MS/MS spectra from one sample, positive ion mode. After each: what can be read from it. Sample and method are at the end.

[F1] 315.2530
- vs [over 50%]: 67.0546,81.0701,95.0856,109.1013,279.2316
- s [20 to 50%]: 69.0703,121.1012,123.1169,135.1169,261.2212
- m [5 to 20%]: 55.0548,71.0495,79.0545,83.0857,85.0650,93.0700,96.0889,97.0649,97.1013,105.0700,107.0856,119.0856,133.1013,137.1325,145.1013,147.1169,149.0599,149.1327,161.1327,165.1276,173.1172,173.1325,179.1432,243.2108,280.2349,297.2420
Likely formula C18H34O4 ([M+H]+, ion C18H35O4+). Retention time: 281 s.
Ranked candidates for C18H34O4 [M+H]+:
  18-hydroxy-(9,10)-epoxy-octadecanoate, O=C(O)CCCCCCCC1OC1CCCCCCCCO 10%
  something else 90%
Peak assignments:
  55.0548: C4H7+
  67.0546: C5H7+
  69.0703: C5H9+
  71.0495: C4H7O+
  79.0545: C6H7+
  81.0701: C6H9+
  83.0857: C6H11+
  85.0650: C5H9O+
  93.0700: C7H9+
  95.0856: C7H11+
  97.0649: C6H9O+
  97.1013: C7H13+
  105.0700: C8H9+
  107.0856: C8H11+
  109.1013: C8H13+
  119.0856: C9H11+
  123.1169: C9H15+
  133.1013: C10H13+
  135.1169: C10H15+
  137.1325: C10H17+
  145.1013: C11H13+
  147.1169: C11H15+
  149.1327: C11H17+
  161.1327: C12H17+
  165.1276: C11H17O+
  173.1172: C9H17O3+
  173.1325: C13H17+
  243.2108: C18H27+
  261.2212: C18H29O+
  279.2316: C18H31O2+
  297.2420: C18H33O3+

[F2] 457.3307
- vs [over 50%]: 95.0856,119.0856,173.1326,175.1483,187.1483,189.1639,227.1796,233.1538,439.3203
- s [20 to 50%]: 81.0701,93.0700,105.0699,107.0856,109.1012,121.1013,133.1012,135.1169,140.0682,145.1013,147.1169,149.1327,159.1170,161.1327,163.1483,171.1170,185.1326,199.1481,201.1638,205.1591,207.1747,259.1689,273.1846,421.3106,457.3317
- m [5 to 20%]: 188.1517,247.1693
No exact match. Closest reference: Platanic acid, CC(=O)C1CCC2(C(=O)O)CCC3(C)C(CCC4C5(C)CCC(O)C(C)(C)C5CCC43C)C12 ([M+H]+ 459.3469), shifted by -2.0157 (-H2). So [M+H]+ of C29H44O4. Treat the relationship as a lead only. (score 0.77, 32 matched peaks). Retention time: 282 s.
Peak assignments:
  81.0701: C6H9+
  93.0700: C7H9+
  95.0856: C7H11+
  105.0699: C8H9+
  107.0856: C8H11+
  109.1012: C8H13+
  119.0856: C9H11+
  133.1012: C10H13+
  135.1169: C10H15+
  145.1013: C11H13+
  147.1169: C11H15+
  149.1327: C11H17+
  159.1170: C12H15+
  161.1327: C12H17+
  163.1483: C12H19+
  171.1170: C13H15+
  173.1326: C13H17+
  175.1483: C13H19+
  185.1326: C14H17+
  187.1483: C14H19+
  189.1639: C14H21+
  199.1481: C15H19+
  201.1638: C15H21+
  205.1591: C14H21O+
  233.1538: C15H21O2+
  421.3106: C29H41O2+
  439.3203: C29H43O3+
  457.3317: C29H45O4+ precursor

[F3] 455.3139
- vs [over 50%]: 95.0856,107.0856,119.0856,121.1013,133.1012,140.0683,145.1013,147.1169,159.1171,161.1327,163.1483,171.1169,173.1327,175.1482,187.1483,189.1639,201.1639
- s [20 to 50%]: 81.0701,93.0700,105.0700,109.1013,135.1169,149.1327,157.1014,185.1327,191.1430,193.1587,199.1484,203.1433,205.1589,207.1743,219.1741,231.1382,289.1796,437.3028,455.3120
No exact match. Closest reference: Asiatic Acid, CC1CCC2(C(=O)O)CCC3(C)C(=CCC4C5(C)CC(O)C(O)C(C)(CO)C5CCC43C)C2C1C ([M+H-H2O]+ 471.3469), shifted by -16.0313 (-CH4). Ion formula C29H43O4+. The link is tentative. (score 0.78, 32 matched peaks). Retention time: 282 s.
Peak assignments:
  81.0701: C6H9+
  93.0700: C7H9+
  95.0856: C7H11+
  105.0700: C8H9+
  107.0856: C8H11+
  109.1013: C8H13+
  119.0856: C9H11+
  133.1012: C10H13+
  135.1169: C10H15+
  145.1013: C11H13+
  147.1169: C11H15+
  149.1327: C11H17+
  157.1014: C12H13+
  159.1171: C12H15+
  161.1327: C12H17+
  163.1483: C12H19+
  171.1169: C13H15+
  173.1327: C13H17+
  175.1482: C13H19+
  185.1327: C14H17+
  187.1483: C14H19+
  189.1639: C14H21+
  191.1430: C13H19O+
  199.1484: C15H19+
  201.1639: C15H21+
  203.1433: C14H19O+
  205.1589: C14H21O+
  219.1741: C15H23O+
  231.1382: C15H19O2+
  437.3028: C29H41O3+
  455.3120: C29H43O4+ precursor

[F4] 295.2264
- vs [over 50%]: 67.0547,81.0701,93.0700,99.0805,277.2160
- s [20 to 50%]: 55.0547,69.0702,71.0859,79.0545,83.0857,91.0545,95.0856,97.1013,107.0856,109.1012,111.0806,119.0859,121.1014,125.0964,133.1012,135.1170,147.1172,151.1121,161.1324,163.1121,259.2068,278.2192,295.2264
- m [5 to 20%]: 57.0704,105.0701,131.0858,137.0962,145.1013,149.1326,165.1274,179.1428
Composition C18H31O3+; not identified further. Retention time: 284 s.
Peak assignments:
  55.0547: C4H7+
  57.0704: C4H9+
  67.0547: C5H7+
  69.0702: C5H9+
  71.0859: C5H11+
  79.0545: C6H7+
  81.0701: C6H9+
  83.0857: C6H11+
  91.0545: C7H7+
  93.0700: C7H9+
  95.0856: C7H11+
  97.1013: C7H13+
  99.0805: C6H11O+
  105.0701: C8H9+
  107.0856: C8H11+
  109.1012: C8H13+
  111.0806: C7H11O+
  119.0859: C9H11+
  125.0964: C8H13O+
  131.0858: C10H11+
  133.1012: C10H13+
  135.1170: C10H15+
  137.0962: C9H13O+
  145.1013: C11H13+
  147.1172: C11H15+
  149.1326: C11H17+
  151.1121: C10H15O+
  161.1324: C12H17+
  163.1121: C11H15O+
  165.1274: C11H17O+
  179.1428: C12H19O+
  259.2068: C18H27O+
  277.2160: C18H29O2+
  295.2264: C18H31O3+ precursor

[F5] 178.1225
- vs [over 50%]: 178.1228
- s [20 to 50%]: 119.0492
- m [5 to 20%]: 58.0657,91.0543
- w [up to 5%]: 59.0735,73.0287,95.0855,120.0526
Composition C11H16NO+; not identified further. Likely class: Benzene and substituted derivatives. Retention time: 287 s.
Ranked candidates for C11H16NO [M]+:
  (3-formylphenyl)methyl-trimethylazanium, C[N+](C)(C)Cc1cccc(C=O)c1 34%
  (2-formylphenyl)methyl-trimethylazanium, C[N+](C)(C)Cc1ccccc1C=O 27%
  trimethyl(phenacyl)azanium, C[N+](C)(C)CC(=O)c1ccccc1 16%
  (4-formylphenyl)methyl-trimethylazanium, C[N+](C)(C)Cc1ccc(C=O)cc1 4%
  something else 19%
Peak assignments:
  58.0657: C3H8N+
  91.0543: C7H7+
  119.0492: C8H7O+
  178.1228: C11H16NO+ precursor

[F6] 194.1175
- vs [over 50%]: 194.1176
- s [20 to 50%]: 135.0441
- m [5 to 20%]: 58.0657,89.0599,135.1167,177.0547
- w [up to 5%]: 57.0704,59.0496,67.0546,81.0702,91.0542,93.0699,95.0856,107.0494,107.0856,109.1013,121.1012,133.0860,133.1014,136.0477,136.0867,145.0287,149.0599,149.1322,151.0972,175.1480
Composition C11H16NO2+; not identified further. Retention time: 288 s.
Ranked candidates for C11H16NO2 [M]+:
  (4-carboxyphenyl)methyl-trimethylazanium, C[N+](C)(C)Cc1ccc(C(=O)O)cc1 15%
  something else 85%
Peak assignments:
  58.0657: C3H8N+
  59.0496: C3H7O+
  67.0546: C5H7+
  81.0702: C6H9+
  93.0699: C7H9+
  95.0856: C7H11+
  107.0856: C8H11+
  109.1013: C8H13+
  133.1014: C10H13+
  135.0441: C8H7O2+
  135.1167: C10H15+
  149.0599: C9H9O2+
  194.1176: C11H16NO2+ precursor

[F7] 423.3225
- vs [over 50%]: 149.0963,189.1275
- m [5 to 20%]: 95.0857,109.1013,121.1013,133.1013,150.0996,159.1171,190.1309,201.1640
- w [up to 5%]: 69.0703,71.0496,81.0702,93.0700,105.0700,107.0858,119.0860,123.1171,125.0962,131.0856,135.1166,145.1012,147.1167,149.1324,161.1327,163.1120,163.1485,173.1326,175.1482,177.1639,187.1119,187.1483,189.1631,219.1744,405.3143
Composition C29H43O2+; not identified further. Retention time: 290 s.
Peak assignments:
  81.0702: C6H9+
  93.0700: C7H9+
  95.0857: C7H11+
  107.0858: C8H11+
  109.1013: C8H13+
  119.0860: C9H11+
  125.0962: C8H13O+
  133.1013: C10H13+
  147.1167: C11H15+
  149.0963: C10H13O+
  159.1171: C12H15+
  161.1327: C12H17+
  189.1275: C13H17O+
  201.1640: C15H21+

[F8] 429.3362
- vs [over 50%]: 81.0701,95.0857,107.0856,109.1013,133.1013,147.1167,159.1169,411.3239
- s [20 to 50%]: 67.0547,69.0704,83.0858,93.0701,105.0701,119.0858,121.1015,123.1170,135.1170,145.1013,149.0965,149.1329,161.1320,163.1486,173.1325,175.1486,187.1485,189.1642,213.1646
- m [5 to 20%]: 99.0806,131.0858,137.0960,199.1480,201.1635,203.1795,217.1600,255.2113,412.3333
Composition C28H45O3+; not identified further. Retention time: 293 s.
Peak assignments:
  67.0547: C5H7+
  69.0704: C5H9+
  81.0701: C6H9+
  83.0858: C6H11+
  93.0701: C7H9+
  95.0857: C7H11+
  99.0806: C6H11O+
  105.0701: C8H9+
  107.0856: C8H11+
  109.1013: C8H13+
  119.0858: C9H11+
  123.1170: C9H15+
  131.0858: C10H11+
  133.1013: C10H13+
  135.1170: C10H15+
  137.0960: C9H13O+
  145.1013: C11H13+
  147.1167: C11H15+
  149.0965: C10H13O+
  149.1329: C11H17+
  159.1169: C12H15+
  161.1320: C12H17+
  163.1486: C12H19+
  173.1325: C13H17+
  175.1486: C13H19+
  187.1485: C14H19+
  189.1642: C14H21+
  199.1480: C15H19+
  201.1635: C15H21+
  203.1795: C15H23+
  213.1646: C16H21+
  217.1600: C15H21O+
  255.2113: C19H27+
  411.3239: C28H43O2+
  412.3333: C28H44O2+•

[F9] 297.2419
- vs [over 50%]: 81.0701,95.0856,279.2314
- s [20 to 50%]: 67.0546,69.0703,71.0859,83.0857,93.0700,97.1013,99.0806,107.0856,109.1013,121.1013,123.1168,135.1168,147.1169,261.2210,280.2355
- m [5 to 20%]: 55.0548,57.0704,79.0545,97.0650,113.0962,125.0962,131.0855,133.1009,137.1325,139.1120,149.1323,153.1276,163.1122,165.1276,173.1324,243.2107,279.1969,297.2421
Composition C18H33O3+; not identified further. Retention time: 294 s.
Peak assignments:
  55.0548: C4H7+
  57.0704: C4H9+
  67.0546: C5H7+
  69.0703: C5H9+
  71.0859: C5H11+
  79.0545: C6H7+
  81.0701: C6H9+
  83.0857: C6H11+
  93.0700: C7H9+
  95.0856: C7H11+
  97.0650: C6H9O+
  97.1013: C7H13+
  99.0806: C6H11O+
  107.0856: C8H11+
  109.1013: C8H13+
  113.0962: C7H13O+
  123.1168: C9H15+
  125.0962: C8H13O+
  131.0855: C10H11+
  133.1009: C10H13+
  135.1168: C10H15+
  137.1325: C10H17+
  139.1120: C9H15O+
  147.1169: C11H15+
  149.1323: C11H17+
  153.1276: C10H17O+
  163.1122: C11H15O+
  165.1276: C11H17O+
  243.2107: C18H27+
  261.2210: C18H29O+
  279.2314: C18H31O2+
  297.2421: C18H33O3+ precursor

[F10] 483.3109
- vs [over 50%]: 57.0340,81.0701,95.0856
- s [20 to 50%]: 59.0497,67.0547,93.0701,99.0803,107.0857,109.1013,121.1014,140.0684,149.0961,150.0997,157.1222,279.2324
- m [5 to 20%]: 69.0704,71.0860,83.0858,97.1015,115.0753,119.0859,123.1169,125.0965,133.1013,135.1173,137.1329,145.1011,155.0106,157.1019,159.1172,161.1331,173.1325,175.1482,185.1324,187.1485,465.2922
Composition C30H43O5+; not identified further. This ion alone may not settle the call. Retention time: 295 s.
Peak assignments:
  57.0340: C3H5O+
  59.0497: C3H7O+
  67.0547: C5H7+
  69.0704: C5H9+
  71.0860: C5H11+
  81.0701: C6H9+
  83.0858: C6H11+
  93.0701: C7H9+
  95.0856: C7H11+
  97.1015: C7H13+
  99.0803: C6H11O+
  107.0857: C8H11+
  109.1013: C8H13+
  115.0753: C6H11O2+
  119.0859: C9H11+
  123.1169: C9H15+
  125.0965: C8H13O+
  133.1013: C10H13+
  135.1173: C10H15+
  137.1329: C10H17+
  145.1011: C11H13+
  149.0961: C10H13O+
  157.1019: C12H13+
  157.1222: C9H17O2+
  159.1172: C12H15+
  161.1331: C12H17+
  173.1325: C13H17+
  175.1482: C13H19+
  185.1324: C14H17+
  187.1485: C14H19+
  279.2324: C18H31O2+

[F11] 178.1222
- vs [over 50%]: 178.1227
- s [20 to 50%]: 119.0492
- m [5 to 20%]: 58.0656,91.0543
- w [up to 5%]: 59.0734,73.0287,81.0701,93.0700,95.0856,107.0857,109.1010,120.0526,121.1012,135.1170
Composition C11H16NO+; not identified further. Retention time: 297 s.
Ranked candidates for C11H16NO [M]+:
  (3-formylphenyl)methyl-trimethylazanium, C[N+](C)(C)Cc1cccc(C=O)c1 34%
  (2-formylphenyl)methyl-trimethylazanium, C[N+](C)(C)Cc1ccccc1C=O 27%
  trimethyl(phenacyl)azanium, C[N+](C)(C)CC(=O)c1ccccc1 16%
  (4-formylphenyl)methyl-trimethylazanium, C[N+](C)(C)Cc1ccc(C=O)cc1 4%
  something else 19%
Peak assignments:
  58.0656: C3H8N+
  81.0701: C6H9+
  91.0543: C7H7+
  95.0856: C7H11+
  107.0857: C8H11+
  119.0492: C8H7O+
  178.1227: C11H16NO+ precursor

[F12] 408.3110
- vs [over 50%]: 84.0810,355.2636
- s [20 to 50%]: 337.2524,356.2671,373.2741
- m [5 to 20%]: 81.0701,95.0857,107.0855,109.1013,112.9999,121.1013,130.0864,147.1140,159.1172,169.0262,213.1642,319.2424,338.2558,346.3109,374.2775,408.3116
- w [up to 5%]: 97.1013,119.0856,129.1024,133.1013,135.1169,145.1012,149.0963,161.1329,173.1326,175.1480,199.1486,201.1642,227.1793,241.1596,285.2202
Composition C24H42NO4+; not identified further. Retention time: 300 s.
Peak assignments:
  81.0701: C6H9+
  95.0857: C7H11+
  107.0855: C8H11+
  109.1013: C8H13+
  133.1013: C10H13+
  135.1169: C10H15+
  149.0963: C10H13O+
  159.1172: C12H15+
  213.1642: C16H21+
  319.2424: C24H31+
  337.2524: C24H33O+
  346.3109: C23H40NO+
  355.2636: C24H35O2+
  373.2741: C24H37O3+
  408.3116: C24H42NO4+ precursor

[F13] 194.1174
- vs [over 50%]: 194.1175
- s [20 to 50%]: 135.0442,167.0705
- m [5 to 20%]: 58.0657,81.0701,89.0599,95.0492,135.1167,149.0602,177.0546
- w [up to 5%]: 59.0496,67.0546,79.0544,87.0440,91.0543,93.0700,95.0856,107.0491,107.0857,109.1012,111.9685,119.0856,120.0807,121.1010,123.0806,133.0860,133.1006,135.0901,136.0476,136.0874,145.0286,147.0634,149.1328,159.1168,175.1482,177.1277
Composition C11H16NO2+; not identified further. Retention time: 300 s.
Peak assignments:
  58.0657: C3H8N+
  59.0496: C3H7O+
  67.0546: C5H7+
  79.0544: C6H7+
  81.0701: C6H9+
  91.0543: C7H7+
  93.0700: C7H9+
  95.0492: C6H7O+
  95.0856: C7H11+
  107.0491: C7H7O+
  107.0857: C8H11+
  109.1012: C8H13+
  123.0806: C8H11O+
  133.1006: C10H13+
  135.0442: C8H7O2+
  135.1167: C10H15+
  149.0602: C9H9O2+
  194.1175: C11H16NO2+ precursor

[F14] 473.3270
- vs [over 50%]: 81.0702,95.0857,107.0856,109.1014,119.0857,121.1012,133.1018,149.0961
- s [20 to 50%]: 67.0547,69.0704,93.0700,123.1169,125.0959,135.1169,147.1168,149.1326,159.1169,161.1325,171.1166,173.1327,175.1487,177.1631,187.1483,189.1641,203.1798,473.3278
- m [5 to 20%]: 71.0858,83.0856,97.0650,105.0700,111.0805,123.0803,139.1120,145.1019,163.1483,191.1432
Composition C29H45O5+; not identified further. Retention time: 301 s.
Peak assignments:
  67.0547: C5H7+
  69.0704: C5H9+
  71.0858: C5H11+
  81.0702: C6H9+
  83.0856: C6H11+
  93.0700: C7H9+
  95.0857: C7H11+
  97.0650: C6H9O+
  105.0700: C8H9+
  107.0856: C8H11+
  109.1014: C8H13+
  111.0805: C7H11O+
  119.0857: C9H11+
  123.0803: C8H11O+
  123.1169: C9H15+
  125.0959: C8H13O+
  133.1018: C10H13+
  135.1169: C10H15+
  139.1120: C9H15O+
  145.1019: C11H13+
  147.1168: C11H15+
  149.0961: C10H13O+
  149.1326: C11H17+
  159.1169: C12H15+
  161.1325: C12H17+
  163.1483: C12H19+
  171.1166: C13H15+
  173.1327: C13H17+
  175.1487: C13H19+
  177.1631: C13H21+
  187.1483: C14H19+
  189.1641: C14H21+
  191.1432: C13H19O+
  203.1798: C15H23+
  473.3278: C29H45O5+ precursor

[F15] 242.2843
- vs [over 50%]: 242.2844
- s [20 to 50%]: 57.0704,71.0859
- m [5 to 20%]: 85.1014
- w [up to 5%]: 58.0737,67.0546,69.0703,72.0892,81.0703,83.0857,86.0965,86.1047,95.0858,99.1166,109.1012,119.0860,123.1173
Composition C16H36N+; not identified further. Retention time: 303 s.
Peak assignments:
  57.0704: C4H9+
  69.0703: C5H9+
  71.0859: C5H11+
  83.0857: C6H11+
  85.1014: C6H13+
  242.2844: C16H36N+ precursor

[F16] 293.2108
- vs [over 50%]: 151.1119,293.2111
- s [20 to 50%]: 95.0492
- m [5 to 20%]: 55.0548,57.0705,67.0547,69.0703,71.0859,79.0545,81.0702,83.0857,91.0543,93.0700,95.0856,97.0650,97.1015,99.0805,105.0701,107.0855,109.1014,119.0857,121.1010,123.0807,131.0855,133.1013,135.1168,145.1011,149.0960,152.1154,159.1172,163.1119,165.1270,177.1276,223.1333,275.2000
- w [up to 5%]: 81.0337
Composition C18H29O3+; not identified further. Retention time: 305 s.
Peak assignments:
  55.0548: C4H7+
  57.0705: C4H9+
  67.0547: C5H7+
  69.0703: C5H9+
  71.0859: C5H11+
  79.0545: C6H7+
  81.0337: C5H5O+
  81.0702: C6H9+
  83.0857: C6H11+
  91.0543: C7H7+
  93.0700: C7H9+
  95.0492: C6H7O+
  95.0856: C7H11+
  97.0650: C6H9O+
  97.1015: C7H13+
  99.0805: C6H11O+
  105.0701: C8H9+
  107.0855: C8H11+
  109.1014: C8H13+
  119.0857: C9H11+
  123.0807: C8H11O+
  131.0855: C10H11+
  133.1013: C10H13+
  135.1168: C10H15+
  145.1011: C11H13+
  149.0960: C10H13O+
  151.1119: C10H15O+
  159.1172: C12H15+
  163.1119: C11H15O+
  165.1270: C11H17O+
  177.1276: C12H17O+
  223.1333: C13H19O3+
  275.2000: C18H27O2+
  293.2111: C18H29O3+ precursor

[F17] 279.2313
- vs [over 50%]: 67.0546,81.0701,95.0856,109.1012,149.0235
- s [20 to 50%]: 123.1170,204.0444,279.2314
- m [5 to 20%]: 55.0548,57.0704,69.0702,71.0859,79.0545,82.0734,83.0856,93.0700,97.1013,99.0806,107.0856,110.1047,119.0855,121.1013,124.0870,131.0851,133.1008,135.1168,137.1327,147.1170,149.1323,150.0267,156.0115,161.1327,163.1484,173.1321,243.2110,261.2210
Composition C18H31O2+; not identified further. Retention time: 307 s.
Peak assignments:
  55.0548: C4H7+
  57.0704: C4H9+
  67.0546: C5H7+
  69.0702: C5H9+
  71.0859: C5H11+
  79.0545: C6H7+
  81.0701: C6H9+
  83.0856: C6H11+
  93.0700: C7H9+
  95.0856: C7H11+
  97.1013: C7H13+
  99.0806: C6H11O+
  107.0856: C8H11+
  109.1012: C8H13+
  119.0855: C9H11+
  123.1170: C9H15+
  131.0851: C10H11+
  133.1008: C10H13+
  135.1168: C10H15+
  137.1327: C10H17+
  147.1170: C11H15+
  149.1323: C11H17+
  161.1327: C12H17+
  163.1484: C12H19+
  243.2110: C18H27+
  261.2210: C18H29O+
  279.2314: C18H31O2+ precursor

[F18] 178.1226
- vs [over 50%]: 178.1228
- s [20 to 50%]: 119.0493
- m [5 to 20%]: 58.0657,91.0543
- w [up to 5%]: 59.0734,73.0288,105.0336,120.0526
Composition C11H16NO+; not identified further. Retention time: 308 s.
Ranked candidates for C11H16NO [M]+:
  (3-formylphenyl)methyl-trimethylazanium, C[N+](C)(C)Cc1cccc(C=O)c1 34%
  (2-formylphenyl)methyl-trimethylazanium, C[N+](C)(C)Cc1ccccc1C=O 27%
  trimethyl(phenacyl)azanium, C[N+](C)(C)CC(=O)c1ccccc1 16%
  (4-formylphenyl)methyl-trimethylazanium, C[N+](C)(C)Cc1ccc(C=O)cc1 4%
  something else 19%
Peak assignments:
  58.0657: C3H8N+
  91.0543: C7H7+
  119.0493: C8H7O+
  178.1228: C11H16NO+ precursor

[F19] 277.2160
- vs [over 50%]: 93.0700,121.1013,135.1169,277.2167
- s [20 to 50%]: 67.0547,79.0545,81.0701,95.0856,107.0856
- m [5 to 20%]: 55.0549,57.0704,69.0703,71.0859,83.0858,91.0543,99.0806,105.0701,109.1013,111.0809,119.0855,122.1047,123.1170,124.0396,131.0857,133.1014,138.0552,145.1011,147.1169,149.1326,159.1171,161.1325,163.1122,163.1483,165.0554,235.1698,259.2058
Composition C18H29O2+; not identified further. Retention time: 308 s.
Peak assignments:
  55.0549: C4H7+
  57.0704: C4H9+
  67.0547: C5H7+
  69.0703: C5H9+
  71.0859: C5H11+
  79.0545: C6H7+
  81.0701: C6H9+
  83.0858: C6H11+
  91.0543: C7H7+
  93.0700: C7H9+
  95.0856: C7H11+
  99.0806: C6H11O+
  105.0701: C8H9+
  107.0856: C8H11+
  109.1013: C8H13+
  111.0809: C7H11O+
  119.0855: C9H11+
  123.1170: C9H15+
  131.0857: C10H11+
  133.1014: C10H13+
  135.1169: C10H15+
  145.1011: C11H13+
  147.1169: C11H15+
  149.1326: C11H17+
  159.1171: C12H15+
  161.1325: C12H17+
  163.1122: C11H15O+
  163.1483: C12H19+
  235.1698: C15H23O2+
  259.2058: C18H27O+
  277.2167: C18H29O2+ precursor

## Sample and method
Organism: Mus musculus
Mass spectrometer: Q Exactive
Preparation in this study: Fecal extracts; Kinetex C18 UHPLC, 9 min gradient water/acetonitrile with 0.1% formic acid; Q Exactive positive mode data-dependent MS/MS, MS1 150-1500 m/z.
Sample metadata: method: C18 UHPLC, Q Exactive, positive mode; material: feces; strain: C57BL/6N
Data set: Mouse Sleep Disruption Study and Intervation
Keywords: Sleep Disruption
